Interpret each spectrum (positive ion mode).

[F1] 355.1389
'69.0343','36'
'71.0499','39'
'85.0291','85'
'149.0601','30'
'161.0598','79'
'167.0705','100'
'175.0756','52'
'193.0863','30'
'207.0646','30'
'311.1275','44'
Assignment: Composition C17H23O8+; not identified further. Energy setting: 27.5.
Peak formulas, by exact mass: 69.0343: C4H5O+; 71.0499: C4H7O+; 85.0291: C4H5O2+; 149.0601: C9H9O2+; 161.0598: C10H9O2+ (loss of C7H14O6); 167.0705: C9H11O3+ (loss of C8H12O5); 175.0756: C11H11O2+ (loss of C6H12O6); 193.0863: C11H13O3+ (loss of C6H10O5)

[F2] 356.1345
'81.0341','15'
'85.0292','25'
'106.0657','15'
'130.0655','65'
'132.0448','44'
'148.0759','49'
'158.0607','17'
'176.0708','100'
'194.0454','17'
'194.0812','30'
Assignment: Ion C16H22NO8+, likely [M+H]+ of C16H21NO8; structure open. Energy setting: 27.5.
Peak formulas, by exact mass: 81.0341: C5H5O+; 85.0292: C4H5O2+; 106.0657: C7H8N+; 130.0655: C9H8N+; 132.0448: C8H6NO+; 148.0759: C9H10NO+; 158.0607: C10H8NO+ (loss of C6H14O7); 176.0708: C10H10NO2+ (loss of C6H12O6); 194.0454: C9H8NO4+ (loss of C7H14O4); 194.0812: C10H12NO3+ (loss of C6H10O5)

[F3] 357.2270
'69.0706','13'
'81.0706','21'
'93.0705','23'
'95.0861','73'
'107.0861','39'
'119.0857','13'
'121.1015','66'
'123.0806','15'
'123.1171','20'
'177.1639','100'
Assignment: Composition C19H33O6+; not identified further. Energy setting: 27.5.
Peak formulas, by exact mass: 69.0706: C5H9+; 81.0706: C6H9+; 93.0705: C7H9+; 95.0861: C7H11+; 107.0861: C8H11+; 119.0857: C9H11+; 121.1015: C9H13+; 123.0806: C8H11O+; 123.1171: C9H15+; 177.1639: C13H21+ (loss of C6H12O6)

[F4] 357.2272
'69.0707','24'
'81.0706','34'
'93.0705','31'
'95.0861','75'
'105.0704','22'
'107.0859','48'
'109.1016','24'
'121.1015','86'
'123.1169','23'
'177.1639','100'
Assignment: Ion C19H33O6+, likely [M+H]+ of C19H32O6; structure open. Energy setting: 27.5.
Peak formulas, by exact mass: 69.0707: C5H9+; 81.0706: C6H9+; 93.0705: C7H9+; 95.0861: C7H11+; 105.0704: C8H9+; 107.0859: C8H11+; 109.1016: C8H13+; 121.1015: C9H13+; 123.1169: C9H15+; 177.1639: C13H21+ (loss of C6H12O6)

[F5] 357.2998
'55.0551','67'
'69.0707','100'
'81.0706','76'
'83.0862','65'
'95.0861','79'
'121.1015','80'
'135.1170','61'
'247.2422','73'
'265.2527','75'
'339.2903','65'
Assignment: [M+H]+ of MG 18:1, C21H40O4; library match, given at the level the spectrum supports. (monoacylglycerol). Energy setting: 27.5.
Peak formulas, by exact mass: 55.0551: C4H7+; 69.0707: C5H9+; 81.0706: C6H9+; 83.0862: C6H11+; 95.0861: C7H11+; 121.1015: C9H13+; 135.1170: C10H15+; 247.2422: C18H31+ (loss of C3H10O4); 265.2527: C18H33O+ (loss of C3H8O3); 339.2903: C21H39O3+ (loss of H2O)

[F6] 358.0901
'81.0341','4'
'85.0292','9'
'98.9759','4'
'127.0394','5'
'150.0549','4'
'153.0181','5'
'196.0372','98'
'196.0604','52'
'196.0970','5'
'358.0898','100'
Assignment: Unassigned. Energy setting: 27.5.

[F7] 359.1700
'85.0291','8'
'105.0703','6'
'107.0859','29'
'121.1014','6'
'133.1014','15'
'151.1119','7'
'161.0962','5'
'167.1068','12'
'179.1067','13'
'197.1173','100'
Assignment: Ion C17H27O8+, likely [M+H]+ of C17H26O8; structure open. Energy setting: 27.5.
Peak formulas, by exact mass: 85.0291: C4H5O2+; 105.0703: C8H9+; 107.0859: C8H11+; 121.1014: C9H13+; 133.1014: C10H13+; 151.1119: C10H15O+; 161.0962: C11H13O+ (loss of C6H14O7); 167.1068: C10H15O2+ (loss of C7H12O6); 179.1067: C11H15O2+ (loss of C6H12O6); 197.1173: C11H17O3+ (loss of C6H10O5)

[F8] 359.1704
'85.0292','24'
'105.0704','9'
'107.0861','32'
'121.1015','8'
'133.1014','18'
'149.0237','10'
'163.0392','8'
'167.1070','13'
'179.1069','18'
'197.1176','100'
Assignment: Ion C17H27O8+, likely [M+H]+ of C17H26O8; structure open. Energy setting: 27.5.
Peak formulas, by exact mass: 85.0292: C4H5O2+; 105.0704: C8H9+; 107.0861: C8H11+; 121.1015: C9H13+; 133.1014: C10H13+; 149.0237: C8H5O3+; 163.0392: C9H7O3+ (loss of C8H20O5); 167.1070: C10H15O2+ (loss of C7H12O6); 179.1069: C11H15O2+ (loss of C6H12O6); 197.1176: C11H17O3+ (loss of C6H10O5)

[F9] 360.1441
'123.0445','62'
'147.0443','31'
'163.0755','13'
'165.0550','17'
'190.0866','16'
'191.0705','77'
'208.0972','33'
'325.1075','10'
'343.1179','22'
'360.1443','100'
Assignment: Composition C19H22NO6+; not identified further. Class: Flavonoids. Energy setting: 27.5.
Peak formulas, by exact mass: 123.0445: C7H7O2+; 147.0443: C9H7O2+; 163.0755: C10H11O2+ (loss of C9H11NO4); 165.0550: C9H9O3+ (loss of C10H13NO3); 190.0866: C11H12NO2+ (loss of C8H10O4); 191.0705: C11H11O3+ (loss of C8H11NO3); 208.0972: C11H14NO3+ (loss of C8H8O3); 325.1075: C19H17O5+ (loss of H2O + NH3); 343.1179: C19H19O6+ (loss of NH3); 360.1443: C19H22NO6+ (precursor)

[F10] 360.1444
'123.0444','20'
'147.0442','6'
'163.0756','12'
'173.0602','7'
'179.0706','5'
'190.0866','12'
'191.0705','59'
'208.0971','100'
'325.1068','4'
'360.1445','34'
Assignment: Composition C19H22NO6+; not identified further. Class: Flavonoids. Energy setting: 27.5.
Peak formulas, by exact mass: 123.0444: C7H7O2+; 147.0442: C9H7O2+; 163.0756: C10H11O2+ (loss of C9H11NO4); 173.0602: C11H9O2+ (loss of C8H13NO4); 179.0706: C10H11O3+ (loss of C9H11NO3); 190.0866: C11H12NO2+ (loss of C8H10O4); 191.0705: C11H11O3+ (loss of C8H11NO3); 208.0971: C11H14NO3+ (loss of C8H8O3); 325.1068: C19H17O5+ (loss of H2O + NH3); 360.1445: C19H22NO6+ (precursor)

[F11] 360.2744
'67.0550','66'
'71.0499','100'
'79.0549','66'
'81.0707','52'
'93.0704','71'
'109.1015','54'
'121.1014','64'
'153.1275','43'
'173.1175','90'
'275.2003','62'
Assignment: Ion C19H38NO5+, likely [M+NH4]+ of C19H34O5; structure open. Class: Fatty Acyls. Energy setting: 27.5.
Peak formulas, by exact mass: 67.0550: C5H7+; 71.0499: C4H7O+; 79.0549: C6H7+; 81.0707: C6H9+; 93.0704: C7H9+; 109.1015: C8H13+; 121.1014: C9H13+; 153.1275: C10H17O+; 173.1175: C9H17O3+ (loss of C10H21NO2); 275.2003: C18H27O2+ (loss of CH11NO3)

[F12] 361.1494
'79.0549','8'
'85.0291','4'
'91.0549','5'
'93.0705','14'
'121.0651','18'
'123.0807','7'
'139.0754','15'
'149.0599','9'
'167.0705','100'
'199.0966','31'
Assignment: Ion C16H25O9+, likely [M+H]+ of C16H24O9; structure open. Energy setting: 27.5.
Peak formulas, by exact mass: 79.0549: C6H7+; 85.0291: C4H5O2+; 91.0549: C7H7+; 93.0705: C7H9+; 121.0651: C8H9O+; 123.0807: C8H11O+; 139.0754: C8H11O2+; 149.0599: C9H9O2+; 167.0705: C9H11O3+ (loss of C7H14O6); 199.0966: C10H15O4+ (loss of C6H10O5)
Candidates for C16H24O9 [M+H]+, with the chance of each: COC(=O)C1=COC(OC2OC(CO)C(O)C(O)C2O)C2CCCC12 (in silico): 13%; other: 87%

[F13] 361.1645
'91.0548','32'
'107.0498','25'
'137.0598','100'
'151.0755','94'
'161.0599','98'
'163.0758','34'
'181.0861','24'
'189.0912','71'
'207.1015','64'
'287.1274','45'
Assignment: Composition C20H25O6+; not identified further. Energy setting: 27.5.
Peak formulas, by exact mass: 91.0548: C7H7+; 107.0498: C7H7O+; 137.0598: C8H9O2+; 151.0755: C9H11O2+; 161.0599: C10H9O2+; 163.0758: C10H11O2+ (loss of C10H14O4); 181.0861: C10H13O3+ (loss of C10H12O3); 189.0912: C12H13O2+ (loss of C8H12O4); 207.1015: C12H15O3+ (loss of C8H10O3); 287.1274: C17H19O4+ (loss of C3H6O2)

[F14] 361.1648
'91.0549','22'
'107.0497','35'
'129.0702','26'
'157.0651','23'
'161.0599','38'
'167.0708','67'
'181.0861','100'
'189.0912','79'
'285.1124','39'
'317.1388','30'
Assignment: Composition C20H25O6+; not identified further. Energy setting: 27.5.
Peak formulas, by exact mass: 91.0549: C7H7+; 107.0497: C7H7O+; 129.0702: C10H9+; 157.0651: C11H9O+; 161.0599: C10H9O2+; 167.0708: C9H11O3+ (loss of C11H14O3); 181.0861: C10H13O3+ (loss of C10H12O3); 189.0912: C12H13O2+ (loss of C8H12O4); 285.1124: C17H17O4+ (loss of C3H8O2); 317.1388: C18H21O5+ (loss of C2H4O)

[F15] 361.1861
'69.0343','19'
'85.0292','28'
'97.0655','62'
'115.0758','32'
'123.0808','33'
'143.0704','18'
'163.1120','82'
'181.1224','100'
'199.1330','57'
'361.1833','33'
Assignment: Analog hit: icariside B5 | CC1=CC(=O)CC(C)(C)C1(O)CCC(C)OC1OC(CO)C(O)C(O)C1O | [M+H]+ | delta -28.0313 | -C2H4. That gives C17H28O8 ([M+H]+). The scaffold is a hypothesis. Energy setting: 27.5.
Peak formulas, by exact mass: 69.0343: C4H5O+; 85.0292: C4H5O2+; 97.0655: C6H9O+; 123.0808: C8H11O+; 163.1120: C11H15O+ (loss of C6H14O7); 181.1224: C11H17O2+ (loss of C6H12O6); 199.1330: C11H19O3+ (loss of C6H10O5); 361.1833: C17H29O8+ (precursor)

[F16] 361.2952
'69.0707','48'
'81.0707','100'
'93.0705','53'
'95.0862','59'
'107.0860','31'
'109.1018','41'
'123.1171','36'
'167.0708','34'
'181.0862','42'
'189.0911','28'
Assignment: Ion C20H41O5+, likely [M+H]+ of C20H40O5; structure open. Energy setting: 27.5.
Peak formulas, by exact mass: 69.0707: C5H9+; 81.0707: C6H9+; 93.0705: C7H9+; 95.0862: C7H11+; 107.0860: C8H11+; 109.1018: C8H13+; 123.1171: C9H15+

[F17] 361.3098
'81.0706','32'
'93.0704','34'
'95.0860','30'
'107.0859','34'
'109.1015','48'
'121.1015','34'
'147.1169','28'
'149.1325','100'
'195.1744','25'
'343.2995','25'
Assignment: Composition C24H41O2+; not identified further. Energy setting: 27.5.
Peak formulas, by exact mass: 81.0706: C6H9+; 93.0704: C7H9+; 95.0860: C7H11+; 107.0859: C8H11+; 109.1015: C8H13+; 121.1015: C9H13+; 147.1169: C11H15+; 149.1325: C11H17+; 195.1744: C13H23O+ (loss of C11H18O); 343.2995: C24H39O+ (loss of H2O)

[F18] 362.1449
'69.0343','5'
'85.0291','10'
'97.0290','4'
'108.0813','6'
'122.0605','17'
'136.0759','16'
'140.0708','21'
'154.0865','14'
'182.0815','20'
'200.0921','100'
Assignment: Ion C15H24NO9+, likely [M+H]+ of C15H23NO9; structure open. Energy setting: 27.5.
Peak formulas, by exact mass: 69.0343: C4H5O+; 85.0291: C4H5O2+; 97.0290: C5H5O2+; 108.0813: C7H10N+; 122.0605: C7H8NO+; 136.0759: C8H10NO+; 140.0708: C7H10NO2+; 154.0865: C8H12NO2+; 182.0815: C9H12NO3+ (loss of C6H12O6); 200.0921: C9H14NO4+ (loss of C6H10O5)

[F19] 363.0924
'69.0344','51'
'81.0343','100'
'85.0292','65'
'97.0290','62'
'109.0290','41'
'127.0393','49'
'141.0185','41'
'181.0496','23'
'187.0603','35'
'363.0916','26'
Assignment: Tentative composition C14H19O11+. Energy setting: 27.5.
Peak formulas, by exact mass: 69.0344: C4H5O+; 81.0343: C5H5O+; 85.0292: C4H5O2+; 97.0290: C5H5O2+; 109.0290: C6H5O2+; 127.0393: C6H7O3+; 141.0185: C6H5O4+; 181.0496: C9H9O4+ (loss of C5H10O7); 187.0603: C8H11O5+ (loss of C6H8O6); 363.0916: C14H19O11+ (precursor)

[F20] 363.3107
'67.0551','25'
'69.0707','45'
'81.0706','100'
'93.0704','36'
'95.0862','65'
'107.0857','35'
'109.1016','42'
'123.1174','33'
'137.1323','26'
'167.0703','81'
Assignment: Ion C20H43O5+, likely [M+H]+ of C20H42O5; structure open. Energy setting: 27.5.
Peak formulas, by exact mass: 67.0551: C5H7+; 69.0707: C5H9+; 81.0706: C6H9+; 93.0704: C7H9+; 95.0862: C7H11+; 107.0857: C8H11+; 109.1016: C8H13+; 123.1174: C9H15+; 137.1323: C10H17+

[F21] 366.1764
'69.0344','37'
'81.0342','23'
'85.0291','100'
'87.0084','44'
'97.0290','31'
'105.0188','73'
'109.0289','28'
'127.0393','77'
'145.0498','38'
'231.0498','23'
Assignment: Ion C15H28NO9+, likely [M+NH4]+ of C15H24O9; structure open. Energy setting: 27.5.
Peak formulas, by exact mass: 69.0344: C4H5O+; 81.0342: C5H5O+; 85.0291: C4H5O2+; 87.0084: C3H3O3+; 97.0290: C5H5O2+; 105.0188: C3H5O4+; 109.0289: C6H5O2+; 127.0393: C6H7O3+; 145.0498: C6H9O4+
Candidates for C15H24O9 [M+NH4]+, with the chance of each: CCC=CCCOC1OC(COC(=O)CC(=O)O)C(O)C(O)C1O: 43%; other: 57%

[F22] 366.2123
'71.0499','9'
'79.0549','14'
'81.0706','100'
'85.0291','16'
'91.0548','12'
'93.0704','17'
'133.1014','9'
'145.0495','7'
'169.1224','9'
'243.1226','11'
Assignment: Ion C16H32NO8+, likely [M+NH4]+ of C16H28O8; structure open. Energy setting: 27.5.
Peak formulas, by exact mass: 71.0499: C4H7O+; 79.0549: C6H7+; 81.0706: C6H9+; 85.0291: C4H5O2+; 91.0548: C7H7+; 93.0704: C7H9+; 133.1014: C10H13+; 145.0495: C6H9O4+; 169.1224: C10H17O2+ (loss of C6H15NO6)

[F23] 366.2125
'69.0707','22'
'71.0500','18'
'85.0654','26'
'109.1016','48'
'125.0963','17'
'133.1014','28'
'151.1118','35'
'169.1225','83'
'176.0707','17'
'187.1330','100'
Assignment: Ion C16H32NO8+, likely [M+NH4]+ of C16H28O8; structure open. Energy setting: 27.5.
Peak formulas, by exact mass: 69.0707: C5H9+; 71.0500: C4H7O+; 85.0654: C5H9O+; 109.1016: C8H13+; 125.0963: C8H13O+; 133.1014: C10H13+; 151.1118: C10H15O+; 169.1225: C10H17O2+ (loss of C6H15NO6); 176.0707: C10H10NO2+ (loss of C6H22O6); 187.1330: C10H19O3+ (loss of C6H13NO5)

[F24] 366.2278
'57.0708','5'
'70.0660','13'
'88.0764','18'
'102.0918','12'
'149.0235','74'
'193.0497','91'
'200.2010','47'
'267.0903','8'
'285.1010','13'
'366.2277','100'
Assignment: Composition C20H32NO5+; not identified further. Energy setting: 27.5.
Peak formulas, by exact mass: 57.0708: C4H9+; 70.0660: C4H8N+; 88.0764: C4H10NO+; 102.0918: C5H12NO+; 149.0235: C8H5O3+; 193.0497: C10H9O4+ (loss of C10H23NO); 200.2010: C12H26NO+ (loss of C8H6O4); 366.2277: C20H32NO5+ (precursor)

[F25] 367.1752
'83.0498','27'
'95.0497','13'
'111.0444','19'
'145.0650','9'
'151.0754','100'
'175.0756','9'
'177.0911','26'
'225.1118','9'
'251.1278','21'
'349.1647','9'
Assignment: Ion C19H27O7+, likely [M+H]+ of C19H26O7; structure open. Energy setting: 27.5.
Peak formulas, by exact mass: 83.0498: C5H7O+; 95.0497: C6H7O+; 111.0444: C6H7O2+; 145.0650: C10H9O+; 151.0754: C9H11O2+; 175.0756: C11H11O2+ (loss of C8H16O5); 177.0911: C11H13O2+ (loss of C8H14O5); 225.1118: C12H17O4+ (loss of C7H10O3); 251.1278: C14H19O4+ (loss of C5H8O3); 349.1647: C19H25O6+ (loss of H2O)

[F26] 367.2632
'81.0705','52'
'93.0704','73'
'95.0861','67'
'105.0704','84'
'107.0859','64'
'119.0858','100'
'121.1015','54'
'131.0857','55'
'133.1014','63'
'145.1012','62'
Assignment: Composition C25H35O2+; not identified further. Class: Prenol lipids. Energy setting: 27.5.
Peak formulas, by exact mass: 81.0705: C6H9+; 93.0704: C7H9+; 95.0861: C7H11+; 105.0704: C8H9+; 107.0859: C8H11+; 119.0858: C9H11+; 121.1015: C9H13+; 131.0857: C10H11+; 133.1014: C10H13+; 145.1012: C11H13+
Candidates, with the chance of each: CC(C=O)=CC=CC=C(C)C=CC=C(C)C=CC1C(C)=CC(O)CC1(C)C as [M+H]+: 19%; CC(C=O)=CC=CC=C(C)C=CC=C(C)C=CC1(O)C(C)(C)CCCC1(C)O as [M+H-H2O]+: 8%; other: 73%

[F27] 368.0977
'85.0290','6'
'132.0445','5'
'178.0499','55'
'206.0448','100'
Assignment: Composition C16H18NO9+; not identified further. Energy setting: 27.5.
Peak formulas, by exact mass: 85.0290: C4H5O2+; 132.0445: C8H6NO+; 178.0499: C9H8NO3+ (loss of C7H10O6); 206.0448: C10H8NO4+ (loss of C6H10O5)

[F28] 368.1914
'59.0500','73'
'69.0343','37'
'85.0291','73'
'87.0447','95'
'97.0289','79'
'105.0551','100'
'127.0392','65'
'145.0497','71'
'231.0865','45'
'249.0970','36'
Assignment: Ion C15H30NO9+, likely [M+NH4]+ of C15H26O9; structure open. Energy setting: 27.5.
Peak formulas, by exact mass: 59.0500: C3H7O+; 69.0343: C4H5O+; 85.0291: C4H5O2+; 87.0447: C4H7O2+; 97.0289: C5H5O2+; 105.0551: C4H9O3+; 127.0392: C6H7O3+; 145.0497: C6H9O4+; 249.0970: C10H17O7+ (loss of C5H13NO2)

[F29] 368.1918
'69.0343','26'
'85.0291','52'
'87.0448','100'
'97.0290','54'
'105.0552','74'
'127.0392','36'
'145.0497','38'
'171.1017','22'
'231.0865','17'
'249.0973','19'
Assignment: Ion C15H30NO9+, likely [M+NH4]+ of C15H26O9; structure open. Energy setting: 27.5.
Peak formulas, by exact mass: 69.0343: C4H5O+; 85.0291: C4H5O2+; 87.0448: C4H7O2+; 97.0290: C5H5O2+; 105.0552: C4H9O3+; 127.0392: C6H7O3+; 145.0497: C6H9O4+; 171.1017: C9H15O3+ (loss of C6H15NO6); 249.0973: C10H17O7+ (loss of C5H13NO2)

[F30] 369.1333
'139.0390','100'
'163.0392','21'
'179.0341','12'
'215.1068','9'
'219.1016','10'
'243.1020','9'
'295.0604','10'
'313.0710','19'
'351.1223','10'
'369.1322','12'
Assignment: Composition C21H21O6+; not identified further. Energy setting: 27.5.
Peak formulas, by exact mass: 139.0390: C7H7O3+; 163.0392: C9H7O3+; 179.0341: C9H7O4+ (loss of C12H14O2); 215.1068: C14H15O2+ (loss of C7H6O4); 219.1016: C13H15O3+ (loss of C8H6O3); 243.1020: C15H15O3+ (loss of C6H6O3); 295.0604: C17H11O5+ (loss of C4H10O); 313.0710: C17H13O6+ (loss of C4H8); 351.1223: C21H19O5+ (loss of H2O); 369.1322: C21H21O6+ (precursor)

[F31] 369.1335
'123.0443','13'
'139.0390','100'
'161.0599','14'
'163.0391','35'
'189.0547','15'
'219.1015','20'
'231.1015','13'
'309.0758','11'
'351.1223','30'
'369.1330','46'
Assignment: Composition C21H21O6+; not identified further. Energy setting: 27.5.
Peak formulas, by exact mass: 123.0443: C7H7O2+; 139.0390: C7H7O3+; 161.0599: C10H9O2+; 163.0391: C9H7O3+; 189.0547: C11H9O3+ (loss of C10H12O3); 219.1015: C13H15O3+ (loss of C8H6O3); 231.1015: C14H15O3+ (loss of C7H6O3); 309.0758: C18H13O5+ (loss of C3H8O); 351.1223: C21H19O5+ (loss of H2O); 369.1330: C21H21O6+ (precursor)

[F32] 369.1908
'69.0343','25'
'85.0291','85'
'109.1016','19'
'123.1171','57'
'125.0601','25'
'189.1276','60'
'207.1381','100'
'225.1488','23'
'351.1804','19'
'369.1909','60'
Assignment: Composition C19H29O7+; not identified further. Energy setting: 27.5.
Peak formulas, by exact mass: 69.0343: C4H5O+; 85.0291: C4H5O2+; 109.1016: C8H13+; 123.1171: C9H15+; 125.0601: C7H9O2+; 189.1276: C13H17O+ (loss of C6H12O6); 207.1381: C13H19O2+ (loss of C6H10O5); 225.1488: C13H21O3+ (loss of C6H8O4); 351.1804: C19H27O6+ (loss of H2O); 369.1909: C19H29O7+ (precursor)

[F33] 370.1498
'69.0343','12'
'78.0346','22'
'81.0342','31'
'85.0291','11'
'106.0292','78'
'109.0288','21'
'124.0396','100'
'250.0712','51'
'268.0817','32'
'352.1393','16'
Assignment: Composition C17H24NO8+; not identified further. Energy setting: 27.5.
Peak formulas, by exact mass: 69.0343: C4H5O+; 78.0346: C5H4N+; 81.0342: C5H5O+; 85.0291: C4H5O2+; 106.0292: C6H4NO+; 109.0288: C6H5O2+; 124.0396: C6H6NO2+; 250.0712: C12H12NO5+ (loss of C5H12O3); 268.0817: C12H14NO6+ (loss of C5H10O2); 352.1393: C17H22NO7+ (loss of H2O)

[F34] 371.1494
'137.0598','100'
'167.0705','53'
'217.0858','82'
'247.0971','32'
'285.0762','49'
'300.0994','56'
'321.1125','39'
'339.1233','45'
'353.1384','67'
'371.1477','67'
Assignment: Composition C21H23O6+; not identified further. Energy setting: 27.5.
Peak formulas, by exact mass: 137.0598: C8H9O2+; 167.0705: C9H11O3+; 217.0858: C13H13O3+ (loss of C8H10O3); 247.0971: C14H15O4+ (loss of C7H8O2); 285.0762: C16H13O5+ (loss of C5H10O); 300.0994: C17H16O5+•; 321.1125: C20H17O4+ (loss of CH6O2); 339.1233: C20H19O5+ (loss of CH4O); 353.1384: C21H21O5+ (loss of H2O); 371.1477: C21H23O6+ (precursor)

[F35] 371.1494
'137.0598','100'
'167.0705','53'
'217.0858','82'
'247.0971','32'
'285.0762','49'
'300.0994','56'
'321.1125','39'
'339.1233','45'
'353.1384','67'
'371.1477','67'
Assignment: Composition C21H23O6+; not identified further. Energy setting: 27.5.
Peak formulas, by exact mass: 137.0598: C8H9O2+; 167.0705: C9H11O3+; 217.0858: C13H13O3+ (loss of C8H10O3); 247.0971: C14H15O4+ (loss of C7H8O2); 285.0762: C16H13O5+ (loss of C5H10O); 300.0994: C17H16O5+•; 321.1125: C20H17O4+ (loss of CH6O2); 339.1233: C20H19O5+ (loss of CH4O); 353.1384: C21H21O5+ (loss of H2O); 371.1477: C21H23O6+ (precursor)

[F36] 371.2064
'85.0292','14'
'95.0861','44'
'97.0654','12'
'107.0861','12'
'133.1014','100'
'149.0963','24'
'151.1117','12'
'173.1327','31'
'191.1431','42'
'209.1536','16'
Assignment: Ion C19H31O7+, likely [M+H]+ of C19H30O7; structure open. Class: Prenol lipids. Energy setting: 27.5.
Peak formulas, by exact mass: 85.0292: C4H5O2+; 95.0861: C7H11+; 97.0654: C6H9O+; 107.0861: C8H11+; 133.1014: C10H13+; 149.0963: C10H13O+; 151.1117: C10H15O+; 173.1327: C13H17+ (loss of C6H14O7); 191.1431: C13H19O+ (loss of C6H12O6); 209.1536: C13H21O2+ (loss of C6H10O5)

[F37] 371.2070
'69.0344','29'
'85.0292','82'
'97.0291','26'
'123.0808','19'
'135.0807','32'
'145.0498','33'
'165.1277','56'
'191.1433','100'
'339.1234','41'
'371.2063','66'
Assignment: Composition C19H31O7+; not identified further. Energy setting: 27.5.
Peak formulas, by exact mass: 69.0344: C4H5O+; 85.0292: C4H5O2+; 97.0291: C5H5O2+; 123.0808: C8H11O+; 135.0807: C9H11O+; 145.0498: C6H9O4+; 165.1277: C11H17O+; 191.1433: C13H19O+ (loss of C6H12O6); 371.2063: C19H31O7+ (precursor)

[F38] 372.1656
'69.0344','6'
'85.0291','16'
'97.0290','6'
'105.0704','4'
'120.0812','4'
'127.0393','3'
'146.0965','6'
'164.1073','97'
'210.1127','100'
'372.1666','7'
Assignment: Ion C17H26NO8+, likely [M+H]+ of C17H25NO8; structure open. Class: Carboxylic acids and derivatives. Energy setting: 27.5.
Peak formulas, by exact mass: 69.0344: C4H5O+; 85.0291: C4H5O2+; 97.0290: C5H5O2+; 105.0704: C8H9+; 120.0812: C8H10N+; 146.0965: C10H12N+; 164.1073: C10H14NO+; 210.1127: C11H16NO3+ (loss of C6H10O5); 372.1666: C17H26NO8+ (precursor)
Candidates for C17H25NO8 [M+H]+, with the chance of each: O=C(O)C(Cc1ccccc1)NCCOC1OC(CO)C(O)C(O)C1O (in silico): 21%; other: 79%

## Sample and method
Study organism: Camellia sinensis
MS platform: Q Exactive
Title: Reference metabolome of Camellia sinensis, several tissues, redundant spectra removed
